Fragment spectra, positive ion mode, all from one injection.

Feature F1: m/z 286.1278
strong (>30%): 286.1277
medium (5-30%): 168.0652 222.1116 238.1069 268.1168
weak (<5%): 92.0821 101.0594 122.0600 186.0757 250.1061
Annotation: Formula C13H19NO6 ([M+H]+), rings plus double bonds: 5. No structure assigned. It comes off at 175 s.
Peak formulas, by exact mass: 101.0594 = C5H9O2+; 122.0600 = C7H8NO+; 168.0652 = C8H10NO3+; 186.0757 = C8H12NO4+; 222.1116 = C12H16NO3+ (CH2O2 + H2O lost); 238.1069 = C12H16NO4+ (CH4O2 lost); 250.1061 = C13H16NO4+ (2 H2O lost); 268.1168 = C13H18NO5+ (H2O lost); 286.1277 = C13H20NO6+ (precursor)

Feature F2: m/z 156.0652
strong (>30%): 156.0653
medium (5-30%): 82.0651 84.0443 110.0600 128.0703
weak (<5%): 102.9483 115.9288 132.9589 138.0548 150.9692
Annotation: Composition C7H10NO3+; not identified further. Confidence 1.00. It comes off at 203 s.
Peak formulas, by exact mass: 82.0651 = C5H8N+ (C2H2O3 lost); 84.0443 = C4H6NO+ (C3H4O2 lost); 110.0600 = C6H8NO+ (CH2O2 lost); 128.0703 = C6H10NO2+ (CO lost); 138.0548 = C7H8NO2+ (H2O lost); 156.0653 = C7H10NO3+ (precursor)

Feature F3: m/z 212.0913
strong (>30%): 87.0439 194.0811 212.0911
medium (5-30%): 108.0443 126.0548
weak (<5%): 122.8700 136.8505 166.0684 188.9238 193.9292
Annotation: Composition C10H14NO4+; not identified further. Confidence 0.99. It comes off at 226 s.
Peak formulas, by exact mass: 87.0439 = C4H7O2+; 108.0443 = C6H6NO+; 126.0548 = C6H8NO2+ (C4H6O2 lost); 194.0811 = C10H12NO3+ (H2O lost); 212.0911 = C10H14NO4+ (precursor)
Structure candidates for C10H13NO4 [M+H]+, most likely first: 4-[2-formyl-5-(hydroxymethyl)pyrrol-1-yl]butanoic acid, O=Cc1ccc(CO)n1CCCC(=O)O (0.15); 4-[5-hydroxy-2-(hydroxymethyl)pyridin-1-ium-1-yl]butanoate, O=C([O-])CCC[n+]1cc(O)ccc1CO (0.08); 4-(3-hydroxy-2-methyl-4-oxo-1-pyridinyl)butanoic acid, Cc1c(O)c(=O)ccn1CCCC(=O)O (0.03); not listed (0.74)

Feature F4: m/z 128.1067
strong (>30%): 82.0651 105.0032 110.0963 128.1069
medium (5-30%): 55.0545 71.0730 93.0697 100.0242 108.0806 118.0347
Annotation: Composition C7H14NO+; not identified further. Confidence 0.99. It comes off at 172 s.
Peak formulas, by exact mass: 55.0545 = C4H7+ (C3H7NO lost); 82.0651 = C5H8N+ (C2H6O lost); 93.0697 = C7H9+ (H2O + NH3 lost); 110.0963 = C7H12N+ (H2O lost); 128.1069 = C7H14NO+ (precursor)
Structure candidates for C7H13NO [M+H]+, most likely first: 3-imino-5-methylhexan-2-one, CC(=O)C(=N)CC(C)C (0.11); 1-(pyrrolidin-1-yl)propan-2-one, CC(=O)CN1CCCC1 (0.03); not listed (0.86)

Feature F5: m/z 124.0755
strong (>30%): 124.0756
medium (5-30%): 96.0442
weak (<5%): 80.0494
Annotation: Composition C7H10NO+; not identified further. Possibly formed in the source. Confidence 0.99. It comes off at 171 s.
Peak formulas, by exact mass: 80.0494 = C5H6N+ (C2H4O lost); 96.0442 = C5H6NO+ (C2H4 lost); 124.0756 = C7H10NO+ (precursor)

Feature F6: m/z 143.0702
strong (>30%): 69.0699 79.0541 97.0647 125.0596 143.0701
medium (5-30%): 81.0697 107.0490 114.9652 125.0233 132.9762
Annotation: Composition C7H11O3+; not identified further. Confidence 1.00. It comes off at 224 s.
Peak formulas, by exact mass: 69.0699 = C5H9+ (C2H2O3 lost); 79.0541 = C6H7+ (CH2O2 + H2O lost); 81.0697 = C6H9+ (CH2O3 lost); 97.0647 = C6H9O+ (CH2O2 lost); 107.0490 = C7H7O+ (2 H2O lost); 125.0596 = C7H9O2+ (H2O lost); 143.0701 = C7H11O3+ (precursor)

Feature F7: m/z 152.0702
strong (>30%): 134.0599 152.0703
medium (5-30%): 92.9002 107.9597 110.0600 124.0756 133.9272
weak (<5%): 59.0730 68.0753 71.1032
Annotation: Composition C8H10NO2+; not identified further. Confidence 1.00. It comes off at 195 s.
Peak formulas, by exact mass: 110.0600 = C6H8NO+ (C2H2O lost); 124.0756 = C7H10NO+ (CO lost); 134.0599 = C8H8NO+ (H2O lost); 152.0703 = C8H10NO2+ (precursor)

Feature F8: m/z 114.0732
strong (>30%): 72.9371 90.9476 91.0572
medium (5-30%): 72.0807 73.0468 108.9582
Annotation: No confident match or formula. It comes off at 222 s.

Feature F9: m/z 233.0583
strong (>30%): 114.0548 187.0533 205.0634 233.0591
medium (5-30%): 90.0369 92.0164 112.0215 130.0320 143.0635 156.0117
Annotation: Composition C8H13N2O4S+; not identified further. Class: Carboxylic acids and derivatives. Confidence 0.98. It comes off at 210 s.
Peak formulas, by exact mass: 90.0369 = C3H8NS+; 92.0164 = C2H6NOS+; 112.0215 = C5H6NS+; 114.0548 = C5H8NO2+; 130.0320 = C5H8NOS+; 143.0635 = C6H11N2S+ (C2H2O4 lost); 156.0117 = C6H6NO2S+ (C2H7NO2 lost); 187.0533 = C7H11N2O2S+ (CH2O2 lost); 205.0634 = C7H13N2O3S+ (CO lost); 233.0591 = C8H13N2O4S+ (precursor)

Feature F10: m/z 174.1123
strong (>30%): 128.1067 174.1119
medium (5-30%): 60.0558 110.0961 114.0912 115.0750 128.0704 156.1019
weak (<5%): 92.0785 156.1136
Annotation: C8H16NO3+; most likely C8H15NO3 as [M+H]+. No structure assigned. Confidence 0.92. It comes off at 178 s.
Peak formulas, by exact mass: 110.0961 = C7H12N+ (CH2O2 + H2O lost); 114.0912 = C6H12NO+ (C2H4O2 lost); 115.0750 = C6H11O2+ (C2H5NO lost); 128.0704 = C6H10NO2+ (C2H6O lost); 128.1067 = C7H14NO+ (CH2O2 lost); 156.1019 = C8H14NO2+ (H2O lost); 174.1119 = C8H16NO3+ (precursor)

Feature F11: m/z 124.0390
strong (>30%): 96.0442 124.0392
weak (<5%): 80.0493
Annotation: C6H6NO2+; most likely C6H5NO2 as [M+H]+. No structure assigned. Confidence 0.99. It comes off at 174 s.
Peak formulas, by exact mass: 80.0493 = C5H6N+ (CO2 lost); 96.0442 = C5H6NO+ (CO lost); 124.0392 = C6H6NO2+ (precursor)
Structure candidates for C6H5NO2 [M+H]+, most likely first: nicotinic acid, O=C(O)c1cccnc1 (0.34); Isonicotinic acid, O=C(O)c1ccncc1 (0.07); Picolinic acid, O=C(O)c1ccccn1 (0.06); not listed (0.53)

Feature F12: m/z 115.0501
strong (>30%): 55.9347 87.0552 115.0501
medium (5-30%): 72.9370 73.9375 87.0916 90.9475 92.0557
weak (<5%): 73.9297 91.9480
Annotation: C4H7N2O2+; most likely C4H6N2O2 as [M+H]+. No structure assigned. Confidence 0.97. It comes off at 218 s.
Peak formulas, by exact mass: 87.0552 = C3H7N2O+ (CO lost); 115.0501 = C4H7N2O2+ (precursor)
Structure candidates for C4H6N2O2 [M+H]+, most likely first: 2,5-Diketopiperazine, OC1=NCC(O)=NC1 (0.07); Dioxy-creatinine, CN1CC(O)=NC1=O (0.07); not listed (0.86)

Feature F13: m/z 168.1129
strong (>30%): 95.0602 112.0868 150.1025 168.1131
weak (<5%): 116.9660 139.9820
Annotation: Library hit: n1c[nH]cc1CCNC(=O)CC; C8H13N3O; [M+H]+. It comes off at 206 s.
Peak formulas, by exact mass: 95.0602 = C5H7N2+ (C3H7NO lost); 112.0868 = C5H10N3+ (C3H4O lost); 150.1025 = C8H12N3+ (H2O lost); 168.1131 = C8H14N3O+ (precursor)

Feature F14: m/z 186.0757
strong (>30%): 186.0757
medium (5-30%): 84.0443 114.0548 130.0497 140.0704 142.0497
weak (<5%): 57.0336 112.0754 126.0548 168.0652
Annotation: Composition C8H12NO4+; not identified further. Confidence 1.00. It comes off at 180 s.
Peak formulas, by exact mass: 57.0336 = C3H5O+; 84.0443 = C4H6NO+; 112.0754 = C6H10NO+ (C2H2O3 lost); 114.0548 = C5H8NO2+ (C3H4O2 lost); 126.0548 = C6H8NO2+ (C2H4O2 lost); 130.0497 = C5H8NO3+ (C3H4O lost); 140.0704 = C7H10NO2+ (CH2O2 lost); 142.0497 = C6H8NO3+ (C2H4O lost); 168.0652 = C8H10NO3+ (H2O lost); 186.0757 = C8H12NO4+ (precursor)

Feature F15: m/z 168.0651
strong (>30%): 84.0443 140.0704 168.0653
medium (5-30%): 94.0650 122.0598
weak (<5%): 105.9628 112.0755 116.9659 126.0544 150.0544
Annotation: Composition C8H10NO3+; not identified further. Confidence 0.99. It comes off at 177 s.
Peak formulas, by exact mass: 84.0443 = C4H6NO+ (C4H4O2 lost); 94.0650 = C6H8N+ (C2H2O3 lost); 112.0755 = C6H10NO+ (C2O2 lost); 122.0598 = C7H8NO+ (CH2O2 lost); 126.0544 = C6H8NO2+ (C2H2O lost); 140.0704 = C7H10NO2+ (CO lost); 150.0544 = C8H8NO2+ (H2O lost); 168.0653 = C8H10NO3+ (precursor)

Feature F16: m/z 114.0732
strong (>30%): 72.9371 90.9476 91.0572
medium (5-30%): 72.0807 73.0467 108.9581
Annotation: No confident match or formula. It comes off at 202 s.

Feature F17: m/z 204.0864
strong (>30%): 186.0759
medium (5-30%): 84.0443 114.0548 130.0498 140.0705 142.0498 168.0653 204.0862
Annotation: Composition C8H14NO5+; not identified further. Class: Carboxylic acids and derivatives. Confidence 1.00. It comes off at 182 s.
Peak formulas, by exact mass: 84.0443 = C4H6NO+; 114.0548 = C5H8NO2+ (C3H6O3 lost); 130.0498 = C5H8NO3+ (C3H6O2 lost); 140.0705 = C7H10NO2+ (CH2O2 + H2O lost); 142.0498 = C6H8NO3+ (C2H6O2 lost); 168.0653 = C8H10NO3+ (2 H2O lost); 186.0759 = C8H12NO4+ (H2O lost); 204.0862 = C8H14NO5+ (precursor)

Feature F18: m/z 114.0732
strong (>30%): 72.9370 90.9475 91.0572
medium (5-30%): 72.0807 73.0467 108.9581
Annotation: Unknown. It comes off at 195 s.

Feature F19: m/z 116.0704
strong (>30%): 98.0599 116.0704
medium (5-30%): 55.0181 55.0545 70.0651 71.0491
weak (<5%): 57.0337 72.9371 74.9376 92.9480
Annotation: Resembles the [M+H]+ spectrum of 5-aminolevulinic acid (NCC(=O)CCC(=O)O, m/z 132.0655); the precursor differs by -O. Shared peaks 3, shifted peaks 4. Formula C5H9NO2, [M+H]+. The scaffold is a hypothesis. It comes off at 208 s.
Peak formulas, by exact mass: 55.0181 = C3H3O+ (C2H7NO lost); 55.0545 = C4H7+ (CH3NO2 lost); 57.0337 = C3H5O+ (C2H5NO lost); 70.0651 = C4H8N+ (CH2O2 lost); 71.0491 = C4H7O+ (CH3NO lost); 98.0599 = C5H8NO+ (H2O lost); 116.0704 = C5H10NO2+ (precursor)

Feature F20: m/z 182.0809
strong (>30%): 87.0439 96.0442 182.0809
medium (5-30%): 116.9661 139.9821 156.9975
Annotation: Composition C9H12NO3+; not identified further. Confidence 0.98. It comes off at 192 s.
Peak formulas, by exact mass: 87.0439 = C4H7O2+ (C5H5NO lost); 96.0442 = C5H6NO+ (C4H6O2 lost); 182.0809 = C9H12NO3+ (precursor)
Structure candidates for C9H11NO3 [M+H]+, most likely first: 4-(4-oxo-1-pyridinyl)butanoic acid, O=C(O)CCCn1ccc(=O)cc1 (0.37); O=C([O-])CCC[n+]1cccc(O)c1 (in silico) (0.03); not listed (0.60)

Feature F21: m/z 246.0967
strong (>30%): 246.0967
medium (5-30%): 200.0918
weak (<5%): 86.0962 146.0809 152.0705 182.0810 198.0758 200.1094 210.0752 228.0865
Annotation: C10H16NO6+; most likely C10H15NO6 as [M+H]+. No structure assigned. Class: Carboxylic acids and derivatives. Confidence 0.73. It comes off at 190 s.
Peak formulas, by exact mass: 86.0962 = C5H12N+; 146.0809 = C6H12NO3+; 152.0705 = C8H10NO2+ (C2H6O4 lost); 182.0810 = C9H12NO3+ (CH2O2 + H2O lost); 198.0758 = C9H12NO4+ (CH4O2 lost); 200.0918 = C9H14NO4+ (CH2O2 lost); 210.0752 = C10H12NO4+ (2 H2O lost); 228.0865 = C10H14NO5+ (H2O lost); 246.0967 = C10H16NO6+ (precursor)
Structure candidates for C10H15NO6 [M+H]+, most likely first: O=C(O)CCC(C(=O)O)N1CCCC1C(=O)O (0.08); Mycosporine glycine, COC1=C(NCC(=O)O)CC(O)(CO)CC1=O (0.04); not listed (0.88)

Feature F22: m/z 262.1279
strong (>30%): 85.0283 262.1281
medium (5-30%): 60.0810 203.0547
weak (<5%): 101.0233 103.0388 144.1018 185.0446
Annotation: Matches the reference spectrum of CAR 4:1;O2: C11H19NO6, ion [M+H]+. It comes off at 213 s.
Peak formulas, by exact mass: 60.0810 = C3H10N+; 85.0283 = C4H5O2+; 101.0233 = C4H5O3+; 103.0388 = C4H7O3+; 144.1018 = C7H14NO2+; 185.0446 = C8H9O5+ (C3H11NO lost); 203.0547 = C8H11O6+ (C3H9N lost); 262.1281 = C11H20NO6+ (precursor)

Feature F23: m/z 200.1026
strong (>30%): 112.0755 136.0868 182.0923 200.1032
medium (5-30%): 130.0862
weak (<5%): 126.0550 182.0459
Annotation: C8H14N3O3+; most likely C8H13N3O3 as [M+H]+. No structure assigned. Confidence 0.71. It comes off at 205 s.
Peak formulas, by exact mass: 112.0755 = C6H10NO+ (C2H4N2O2 lost); 126.0550 = C6H8NO2+ (C2H6N2O lost); 130.0862 = C6H12NO2+ (C2H2N2O lost); 136.0868 = C7H10N3+ (CH2O2 + H2O lost); 182.0923 = C8H12N3O2+ (H2O lost); 200.1032 = C8H14N3O3+ (precursor)

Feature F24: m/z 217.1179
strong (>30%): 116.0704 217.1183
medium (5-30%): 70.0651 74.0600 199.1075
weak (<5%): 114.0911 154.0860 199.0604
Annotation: Formula C9H16N2O4, ion [M+H]+. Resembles H-thr-pro-oh (CC(O)C(N)C(=O)N1CCCC1C(=O)O) but not peak for peak; possibly an isomer. It comes off at 226 s.
Peak formulas, by exact mass: 70.0651 = C4H8N+; 74.0600 = C3H8NO+; 114.0911 = C6H12NO+; 116.0704 = C5H10NO2+; 154.0860 = C8H12NO2+ (CH5NO2 lost); 199.1075 = C9H15N2O3+ (H2O lost); 217.1183 = C9H17N2O4+ (precursor)

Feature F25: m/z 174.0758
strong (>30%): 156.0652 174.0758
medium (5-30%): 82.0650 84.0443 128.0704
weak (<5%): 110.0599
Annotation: C7H12NO4+; most likely C7H11NO4 as [M+H]+. No structure assigned. Confidence 0.71. It comes off at 195 s.
Peak formulas, by exact mass: 82.0650 = C5H8N+ (C2H4O4 lost); 84.0443 = C4H6NO+ (C3H6O3 lost); 110.0599 = C6H8NO+ (CH2O2 + H2O lost); 128.0704 = C6H10NO2+ (CH2O2 lost); 156.0652 = C7H10NO3+ (H2O lost); 174.0758 = C7H12NO4+ (precursor)
Structure candidates for C7H11NO4 [M+H]+, most likely first: 1-(2-hydroxyethyl)-5-oxopyrrolidine-2-carboxylic acid, O=C(O)C1CCC(=O)N1CCO (0.17); 4-amino-5,6-dioxoheptanoic acid, CC(=O)C(=O)C(N)CCC(=O)O (0.04); CC(=O)C(=O)NCCCC(=O)O (in silico) (0.03); not listed (0.76)

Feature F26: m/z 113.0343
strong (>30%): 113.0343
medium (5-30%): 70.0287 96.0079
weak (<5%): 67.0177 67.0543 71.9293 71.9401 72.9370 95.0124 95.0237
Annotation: C4H5N2O2+; most likely C4H4N2O2 as [M+H]+. No structure assigned. Confidence 0.97. It comes off at 207 s.
Peak formulas, by exact mass: 70.0287 = C3H4NO+ (HNCO lost); 95.0237 = C4H3N2O+ (H2O lost); 96.0079 = C4H2NO2+ (NH3 lost); 113.0343 = C4H5N2O2+ (precursor)
Structure candidates for C4H4N2O2 [M+H]+, most likely first: Uracil, O=c1cc[nH]c(=O)[nH]1 (0.49); not listed (0.51)

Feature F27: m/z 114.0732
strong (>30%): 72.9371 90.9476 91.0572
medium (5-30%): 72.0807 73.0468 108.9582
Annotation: No confident match or formula. It comes off at 209 s.

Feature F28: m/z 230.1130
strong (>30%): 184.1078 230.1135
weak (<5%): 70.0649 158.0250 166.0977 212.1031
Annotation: C9H16N3O4+; most likely C9H15N3O4 as [M+H]+. No structure assigned. Confidence 0.90. It comes off at 221 s.
Peak formulas, by exact mass: 70.0649 = C4H8N+; 184.1078 = C8H14N3O2+ (CH2O2 lost); 230.1135 = C9H16N3O4+ (precursor)

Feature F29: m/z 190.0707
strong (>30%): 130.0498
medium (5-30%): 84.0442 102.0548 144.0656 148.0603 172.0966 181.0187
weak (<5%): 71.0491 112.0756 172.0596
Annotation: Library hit: N-acetyl-dl-glutamic acid; C7H11NO5; [M+H]+; CC(O)=NC(CCC(=O)O)C(=O)O. It comes off at 214 s.
Peak formulas, by exact mass: 84.0442 = C4H6NO+; 102.0548 = C4H8NO2+ (C3H4O3 lost); 130.0498 = C5H8NO3+ (C2H4O2 lost); 144.0656 = C6H10NO3+ (CH2O2 lost); 148.0603 = C5H10NO4+ (C2H2O lost); 172.0596 = C7H10NO4+ (H2O lost)

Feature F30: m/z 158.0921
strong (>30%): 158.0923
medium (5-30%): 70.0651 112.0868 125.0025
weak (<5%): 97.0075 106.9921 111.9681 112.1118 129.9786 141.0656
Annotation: C6H12N3O2+; most likely C6H11N3O2 as [M+H]+. No structure assigned. Confidence 0.94. It comes off at 203 s.
Peak formulas, by exact mass: 70.0651 = C4H8N+ (C2H4N2O2 lost); 112.0868 = C5H10N3+ (CH2O2 lost); 141.0656 = C6H9N2O2+ (NH3 lost); 158.0923 = C6H12N3O2+ (precursor)
Structure candidates for C6H11N3O2 [M+H]+, most likely first: NC1=NCCCC(C(=O)O)N1 (0.24); not listed (0.76)

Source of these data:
Organism or sample type: Homo sapiens
Preparation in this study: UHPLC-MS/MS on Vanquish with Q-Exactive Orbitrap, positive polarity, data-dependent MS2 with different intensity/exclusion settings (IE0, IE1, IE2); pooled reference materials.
Extract: lyophilized
Method: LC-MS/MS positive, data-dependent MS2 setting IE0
Treatment: omnivore diet
Material: stool
Project: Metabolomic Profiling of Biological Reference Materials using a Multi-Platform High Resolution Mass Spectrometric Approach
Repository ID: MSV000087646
